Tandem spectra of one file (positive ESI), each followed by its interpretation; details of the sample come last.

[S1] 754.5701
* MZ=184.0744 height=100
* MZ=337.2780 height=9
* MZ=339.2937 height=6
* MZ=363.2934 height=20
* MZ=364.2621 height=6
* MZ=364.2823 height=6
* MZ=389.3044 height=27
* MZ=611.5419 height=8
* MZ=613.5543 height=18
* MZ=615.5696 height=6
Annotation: Composition C43H81NO7P+; not identified further. Likely class: Glycerophospholipids. (p = 0.99). Elutes at 7.6 min.
Annotated peaks: m/z 363.2934 C26H37N+•; m/z 389.3044 C25H41O3+; m/z 611.5419 C41H71O3+; m/z 613.5543 C41H73O3+; m/z 615.5696 C41H75O3+

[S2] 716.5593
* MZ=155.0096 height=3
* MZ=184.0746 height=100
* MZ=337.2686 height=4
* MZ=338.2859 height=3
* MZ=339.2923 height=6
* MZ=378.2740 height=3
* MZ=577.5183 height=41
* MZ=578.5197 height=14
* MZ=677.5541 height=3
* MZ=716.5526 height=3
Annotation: [M+H]+ of PC O-32:2, C40H78NO7P (rule-based lipid annotation). Elutes at 7.6 min.
Annotated peaks: m/z 184.0746 C12H10NO+; m/z 577.5183 C37H69O4+; m/z 716.5526 precursor

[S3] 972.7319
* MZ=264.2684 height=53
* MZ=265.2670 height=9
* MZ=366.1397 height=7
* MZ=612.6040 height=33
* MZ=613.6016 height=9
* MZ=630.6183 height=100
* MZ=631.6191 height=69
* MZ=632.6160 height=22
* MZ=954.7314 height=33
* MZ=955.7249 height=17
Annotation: C54H102NO13+; most likely C54H101NO13 as [M+H]+. No structure assigned. Likely class: Sphingolipids. (p = 0.95). Elutes at 7.8 min.
Annotated peaks: m/z 264.2684 C18H34N+; m/z 366.1397 C14H24NO10+; m/z 630.6183 C42H80NO2+; m/z 955.7249 C54H101NO12+•

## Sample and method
Organism: Homo sapiens
Mass spectrometer: maXis
Preparation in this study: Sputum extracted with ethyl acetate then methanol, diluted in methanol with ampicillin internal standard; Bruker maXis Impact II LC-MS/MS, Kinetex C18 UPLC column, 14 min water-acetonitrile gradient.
Run details: extract: ethyl acetate and methanol; method: Bruker maXis Impact II, C18 reversed-phase LC-MS/MS; material: sputum; clinical group: cystic fibrosis
Title: Longitudinal CF Sputum Samples
Keywords: Cystic Fibrosis
Accession: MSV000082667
